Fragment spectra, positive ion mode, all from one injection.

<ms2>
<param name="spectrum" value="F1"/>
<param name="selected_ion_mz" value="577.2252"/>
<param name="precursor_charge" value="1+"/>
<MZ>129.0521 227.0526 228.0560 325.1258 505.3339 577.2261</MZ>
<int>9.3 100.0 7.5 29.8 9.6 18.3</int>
<ann>"C4H10NaO3+" "C8H12NaO6+" "" "C14H22NaO7+" "" "C27H38NaO12+ (precursor)"</ann>
</ms2>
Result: Likely formula C27H38O12 ([M+Na]+, ion C27H38NaO12+). It comes off at 14.8 min.

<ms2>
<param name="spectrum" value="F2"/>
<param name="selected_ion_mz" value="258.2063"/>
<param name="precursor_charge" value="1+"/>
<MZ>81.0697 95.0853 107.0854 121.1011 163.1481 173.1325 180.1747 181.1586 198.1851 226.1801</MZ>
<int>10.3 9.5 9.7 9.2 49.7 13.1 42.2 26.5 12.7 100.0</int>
<ann>"C6H9+ (C8H19NO3 lost)" "C7H11+ (C7H17NO3 lost)" "C8H11+ (C6H17NO3 lost)" "C9H13+ (C5H15NO3 lost)" "C12H19+ (C2H9NO3 lost)" "C13H17+ (CH11NO3 lost)" "C12H22N+ (C2H6O3 lost)" "C12H21O+ (C2H7NO2 lost)" "C12H24NO+ (C2H4O2 lost)" "C13H24NO2+ (CH4O lost)"</ann>
</ms2>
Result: Likely formula C14H27NO3 ([M+H]+, ion C14H28NO3+). It comes off at 14.8 min.
Ranked candidates for C14H27NO3 [M+H]+: 0.09 COC(=O)CCCCCCCCCCCC(N)=O (in silico); 0.03 14-amino-14-oxotetradecanoic acid, NC(=O)CCCCCCCCCCCCC(=O)O (in silico); 0.88 none of these

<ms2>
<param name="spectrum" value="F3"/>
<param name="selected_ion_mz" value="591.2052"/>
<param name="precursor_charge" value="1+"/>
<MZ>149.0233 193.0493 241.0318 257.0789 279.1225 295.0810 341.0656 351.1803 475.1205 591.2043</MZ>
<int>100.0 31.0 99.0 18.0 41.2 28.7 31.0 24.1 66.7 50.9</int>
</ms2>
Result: Unassigned. It comes off at 14.8 min.

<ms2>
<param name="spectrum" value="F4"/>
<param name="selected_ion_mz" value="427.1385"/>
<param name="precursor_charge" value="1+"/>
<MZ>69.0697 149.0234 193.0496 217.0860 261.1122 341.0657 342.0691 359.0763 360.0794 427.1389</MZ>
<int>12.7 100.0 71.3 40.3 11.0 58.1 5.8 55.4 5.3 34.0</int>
<ann>"C5H9+" "C8H5O3+" "C10H9O4+" "C13H13O3+" "C15H17O4+ (C8H6O4 lost)" "C18H13O7+ (C5H10O lost)" "" "C18H15O8+ (C5H8 lost)" "" "C23H23O8+ (precursor)"</ann>
</ms2>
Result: Likely formula C23H22O8 ([M+H]+, ion C23H23O8+). It comes off at 14.8 min.

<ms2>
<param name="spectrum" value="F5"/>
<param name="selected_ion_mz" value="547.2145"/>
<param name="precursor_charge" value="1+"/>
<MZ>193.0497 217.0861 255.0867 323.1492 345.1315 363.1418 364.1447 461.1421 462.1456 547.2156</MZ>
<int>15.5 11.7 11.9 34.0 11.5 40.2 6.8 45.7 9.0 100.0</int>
<ann>"C10H9O4+" "C13H13O3+" "C12H15O6+" "C17H23O6+" "" "C17H24NaO7+ (C9H12O4 lost)" "" "" "" "C26H36NaO11+ (precursor)"</ann>
</ms2>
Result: Likely formula C26H36O11 ([M+Na]+, ion C26H36NaO11+). It comes off at 14.9 min.

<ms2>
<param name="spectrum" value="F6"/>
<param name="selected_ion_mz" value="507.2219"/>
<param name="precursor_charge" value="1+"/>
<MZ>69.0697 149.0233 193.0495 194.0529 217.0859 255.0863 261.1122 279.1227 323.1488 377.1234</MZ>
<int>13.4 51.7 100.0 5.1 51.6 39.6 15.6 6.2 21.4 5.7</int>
<ann>"C5H9+" "C8H5O3+" "C10H9O4+" "" "C13H13O3+" "C12H15O6+" "C15H17O4+" "C15H19O5+" "C17H23O6+ (C9H12O4 lost)" "C19H21O8+ (C7H14O2 lost)"</ann>
</ms2>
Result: Best ion formula, uncertain: C26H35O10+. It comes off at 14.9 min.

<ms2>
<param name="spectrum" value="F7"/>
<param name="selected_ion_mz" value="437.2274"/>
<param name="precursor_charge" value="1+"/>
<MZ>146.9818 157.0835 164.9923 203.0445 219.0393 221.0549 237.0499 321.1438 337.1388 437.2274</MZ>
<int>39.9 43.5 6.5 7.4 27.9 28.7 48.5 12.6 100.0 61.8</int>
<ann>"C2H5NaO4P+" "C6H14NaO3+" "C2H7NaO5P+" "C6H13NaO4P+" "C6H13NaO5P+" "C6H15NaO5P+" "C6H15NaO6P+" "C12H27NaO6P+ (C6H12O2 lost)" "C12H27NaO7P+ (C6H12O lost)" "C18H39NaO8P+ (precursor)"</ann>
</ms2>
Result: Likely formula C18H39O8P ([M+Na]+, ion C18H39NaO8P+). Class: Organic phosphoric acids and derivatives. It comes off at 15.0 min.
Ranked candidates for C18H39O8P [M+Na]+: 0.36 bis(2-butoxyethyl) 2-(4-hydroxybutoxy)ethyl phosphate, CCCCOCCOP(=O)(OCCOCCCC)OCCOCCCCO; 0.25 bis(2-butoxyethyl) 2-(3-hydroxybutoxy)ethyl phosphate, CCCCOCCOP(=O)(OCCOCCCC)OCCOCCC(C)O; 0.04 bis(2-butoxyethyl) 2-(2-hydroxybutoxy)ethyl phosphate, CCCCOCCOP(=O)(OCCOCCCC)OCCOCC(O)CC (in silico); 0.35 none of these

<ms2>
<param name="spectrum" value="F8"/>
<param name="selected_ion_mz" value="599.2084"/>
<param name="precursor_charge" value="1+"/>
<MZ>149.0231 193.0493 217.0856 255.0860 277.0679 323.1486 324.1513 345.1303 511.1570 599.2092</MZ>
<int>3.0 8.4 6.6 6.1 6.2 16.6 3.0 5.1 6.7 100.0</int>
<ann>"C8H5O3+" "C10H9O4+" "C13H13O3+" "C12H15O6+" "C12H14NaO6+" "C17H23O6+" "" "C17H22NaO6+" "C25H28NaO10+ (C4H8O2 lost)" "C29H36NaO12+ (precursor)"</ann>
</ms2>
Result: Likely formula C29H36O12 ([M+Na]+, ion C29H36NaO12+). It comes off at 15.0 min.
Ranked candidates for C29H36O12 [M+Na]+: 0.16 CC(C)(COC(=O)c1ccc(C(=O)OCCOCCO)cc1)COC(=O)c1ccc(C(=O)OCCOCCO)cc1 (in silico); 0.84 none of these

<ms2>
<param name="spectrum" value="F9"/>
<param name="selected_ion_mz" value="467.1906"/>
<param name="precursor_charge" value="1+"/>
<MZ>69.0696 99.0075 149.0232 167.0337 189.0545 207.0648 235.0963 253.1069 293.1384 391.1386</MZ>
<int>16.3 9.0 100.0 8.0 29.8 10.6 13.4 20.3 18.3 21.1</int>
<ann>"C5H9+" "C4H3O3+" "C8H5O3+" "C8H7O4+" "C11H9O3+" "C11H11O4+" "C13H15O4+" "C13H17O5+" "C16H21O5+ (C7H10O5 lost)" "C20H23O8+ (C3H8O2 lost)"</ann>
</ms2>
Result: The ion is C23H31O10+. It comes off at 15.0 min.

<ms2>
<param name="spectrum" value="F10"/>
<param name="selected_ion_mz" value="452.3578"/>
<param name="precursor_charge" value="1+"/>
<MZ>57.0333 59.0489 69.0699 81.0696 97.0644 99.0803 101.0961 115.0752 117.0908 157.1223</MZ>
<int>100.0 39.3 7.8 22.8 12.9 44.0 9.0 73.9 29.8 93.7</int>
<ann>"C3H5O+" "C3H7O+" "C5H9+" "C6H9+" "C6H9O+" "C6H11O+" "C6H13O+" "C6H11O2+" "C6H13O2+" "C9H17O2+"</ann>
</ms2>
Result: Likely formula C23H46O7 ([M+NH4]+, ion C23H50NO7+). It comes off at 15.1 min.

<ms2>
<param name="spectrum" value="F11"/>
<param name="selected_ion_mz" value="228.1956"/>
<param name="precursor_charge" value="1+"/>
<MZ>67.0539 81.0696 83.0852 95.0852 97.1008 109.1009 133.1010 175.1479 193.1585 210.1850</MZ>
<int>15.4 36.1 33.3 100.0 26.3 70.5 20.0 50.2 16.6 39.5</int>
<ann>"C5H7+ (C8H19NO2 lost)" "C6H9+ (C7H17NO2 lost)" "C6H11+ (C7H15NO2 lost)" "C7H11+ (C6H15NO2 lost)" "C7H13+ (C6H13NO2 lost)" "C8H13+ (C5H13NO2 lost)" "C10H13+ (C3H13NO2 lost)" "C13H19+ (2 H2O + NH3 lost)" "C13H21O+ (H2O + NH3 lost)" "C13H24NO+ (H2O lost)"</ann>
</ms2>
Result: The ion is C13H26NO2+. It comes off at 15.3 min.

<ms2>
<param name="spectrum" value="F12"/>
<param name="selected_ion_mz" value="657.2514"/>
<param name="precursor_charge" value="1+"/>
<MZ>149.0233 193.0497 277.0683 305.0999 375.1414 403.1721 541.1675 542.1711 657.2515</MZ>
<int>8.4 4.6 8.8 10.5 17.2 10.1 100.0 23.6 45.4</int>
<ann>"C8H5O3+" "C10H9O4+" "C12H14NaO6+" "C14H18NaO6+" "C18H24NaO7+" "C20H28NaO7+" "C26H30NaO11+ (C6H12O2 lost)" "" "C32H42NaO13+ (precursor)"</ann>
</ms2>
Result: Likely formula C32H42O13 ([M+Na]+, ion C32H42NaO13+). It comes off at 15.4 min.

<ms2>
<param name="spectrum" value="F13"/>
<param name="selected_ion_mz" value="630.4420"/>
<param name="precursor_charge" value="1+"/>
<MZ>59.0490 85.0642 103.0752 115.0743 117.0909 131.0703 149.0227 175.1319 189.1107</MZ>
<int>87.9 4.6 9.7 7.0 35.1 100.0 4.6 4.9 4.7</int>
<ann>"C3H7O+" "C5H9O+" "C5H11O2+" "C6H11O2+" "C6H13O2+" "C6H11O3+" "C8H5O3+" "C9H19O3+" ""</ann>
</ms2>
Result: Likely formula C30H60O12 ([M+NH4]+, ion C30H64NO12+). It comes off at 15.4 min.
Ranked candidates for C30H60O12 [M+NH4]+: 0.11 CC(O)COC(C)COC(C)COC(C)COC(C)COC(C)COC(C)COC(C)COC(C)COC(C)C(=O)O (in silico); 0.04 CC(O)COC(C)COC(C)COC(C)COC(C)COC(C)COC(C)COC(C)COC(C)COCCC(=O)O; 0.85 none of these

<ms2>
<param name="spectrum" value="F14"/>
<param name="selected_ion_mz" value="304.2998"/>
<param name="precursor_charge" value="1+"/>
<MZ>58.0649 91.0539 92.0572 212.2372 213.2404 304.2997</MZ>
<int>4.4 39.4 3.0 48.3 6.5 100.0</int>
<ann>"C3H8N+" "C7H7+" "" "C14H30N+ (C7H8 lost)" "" "C21H38N+ (precursor)"</ann>
</ms2>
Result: Benzododecinium, CCCCCCCCCCCC[N+](C)(C)Cc1ccccc1 or a close isomer (C21H38N, [M]+). It comes off at 15.6 min.
Ranked candidates for C21H38N [M]+: 0.94 Benzododecinium, CCCCCCCCCCCC[N+](C)(C)Cc1ccccc1; 0.06 none of these

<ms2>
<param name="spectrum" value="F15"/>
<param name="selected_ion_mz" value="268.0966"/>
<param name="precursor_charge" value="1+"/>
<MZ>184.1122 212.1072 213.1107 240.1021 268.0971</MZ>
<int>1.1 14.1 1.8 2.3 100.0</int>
<ann>"C13H14N+ (C3O3 lost)" "C14H14NO+ (C2O2 lost)" "" "C15H14NO2+ (CO lost)" "C16H14NO3+ (precursor)"</ann>
</ms2>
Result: The ion is C16H14NO3+. It comes off at 15.6 min.
Ranked candidates for C16H15NO4 [M+H-H2O]+: 0.30 Coumarin 343, O=C(O)c1cc2cc3c4c(c2oc1=O)CCCN4CCC3; 0.70 none of these

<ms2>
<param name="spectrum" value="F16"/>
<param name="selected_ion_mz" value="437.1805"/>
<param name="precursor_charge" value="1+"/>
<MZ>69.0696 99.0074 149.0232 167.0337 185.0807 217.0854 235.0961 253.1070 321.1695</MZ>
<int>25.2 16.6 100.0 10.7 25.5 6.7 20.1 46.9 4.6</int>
<ann>"C5H9+" "C4H3O3+" "C8H5O3+" "C8H7O4+" "C9H13O4+" "C13H13O3+" "C13H15O4+" "C13H17O5+ (C9H12O4 lost)" "C18H25O5+ (C4H4O4 lost)"</ann>
</ms2>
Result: The ion is C22H29O9+. It comes off at 15.8 min.
Ranked candidates for C22H28O9 [M+H]+: 0.13 CC(C)(CO)COC(=O)c1ccc(C(=O)OCC(C)(C)COC(=O)C=CC(=O)O)cc1 (in silico); 0.87 none of these

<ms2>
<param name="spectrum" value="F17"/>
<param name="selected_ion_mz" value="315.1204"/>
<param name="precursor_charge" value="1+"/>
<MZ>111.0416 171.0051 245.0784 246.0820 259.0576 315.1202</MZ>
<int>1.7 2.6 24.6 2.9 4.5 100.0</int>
<ann>"C4H8NaO2+" "" "C12H14NaO4+ (C4H6O lost)" "" "C12H12NaO5+ (C4H8 lost)" "C16H20NaO5+ (precursor)"</ann>
</ms2>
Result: Likely formula C16H20O5 ([M+Na]+, ion C16H20NaO5+). It comes off at 15.8 min.
Ranked candidates for C16H20O5 [M+Na]+: 0.08 CCCCOC(=O)c1ccccc1C(=O)OCC1(C)CO1 (in silico); 0.07 2-O-butanoyl 1-O-butyl benzene-1,2-dicarboxylate, CCCCOC(=O)c1ccccc1C(=O)OC(=O)CCC; 0.85 none of these

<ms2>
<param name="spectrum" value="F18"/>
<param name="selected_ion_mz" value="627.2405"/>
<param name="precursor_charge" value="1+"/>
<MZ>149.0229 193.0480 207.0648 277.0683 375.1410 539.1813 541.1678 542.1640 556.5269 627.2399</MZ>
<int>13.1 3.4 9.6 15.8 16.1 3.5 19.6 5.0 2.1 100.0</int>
<ann>"C8H5O3+" "" "C11H11O4+" "C12H14NaO6+" "C18H24NaO7+" "" "" "" "" "C31H40NaO12+ (precursor)"</ann>
</ms2>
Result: Likely formula C31H40O12 ([M+Na]+, ion C31H40NaO12+). It comes off at 15.9 min.

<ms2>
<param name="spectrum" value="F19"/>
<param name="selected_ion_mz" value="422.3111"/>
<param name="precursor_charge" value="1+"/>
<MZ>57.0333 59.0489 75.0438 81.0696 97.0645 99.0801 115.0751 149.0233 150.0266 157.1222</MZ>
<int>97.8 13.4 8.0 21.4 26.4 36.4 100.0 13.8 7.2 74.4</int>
<ann>"C3H5O+" "C3H7O+" "C3H7O2+" "C6H9+" "C6H9O+" "C6H11O+" "C6H11O2+" "C8H5O3+" "" "C9H17O2+"</ann>
</ms2>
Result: Likely formula C21H40O7 ([M+NH4]+, ion C21H44NO7+). It comes off at 15.9 min.

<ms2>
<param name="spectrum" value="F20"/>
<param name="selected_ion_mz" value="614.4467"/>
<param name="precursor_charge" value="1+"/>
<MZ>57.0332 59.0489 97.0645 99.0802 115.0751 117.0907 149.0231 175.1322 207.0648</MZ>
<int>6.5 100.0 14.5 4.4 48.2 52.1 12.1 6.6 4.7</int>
<ann>"C3H5O+" "C3H7O+" "C6H9O+" "C6H11O+" "C6H11O2+" "C6H13O2+" "C8H5O3+" "C9H19O3+" "C11H11O4+"</ann>
</ms2>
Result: Likely formula C30H60O11 ([M+NH4]+, ion C30H64NO11+). It comes off at 16.0 min.
Ranked candidates for C30H60O11 [M+NH4]+: 0.16 CC(O)COC(C)COC(C)COC(C)COC(C)COC(C)COC(C)COC(C)COC(C)COCC1CO1 (in silico); 0.06 CC(CO)OCC(C)OCC(C)OCC(C)OCC(C)OCC(C)OCC(C)OCC(C)OCC(C)OCC1CO1 (in silico); 0.78 none of these

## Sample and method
Source given for the study: environmental samples
Instrument: Q Exactive
Preparation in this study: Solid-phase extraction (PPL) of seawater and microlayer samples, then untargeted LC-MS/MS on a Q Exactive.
Material: filter
Setting: seaspray mesocosm
Extract: solid-phase extraction (PPL)
Data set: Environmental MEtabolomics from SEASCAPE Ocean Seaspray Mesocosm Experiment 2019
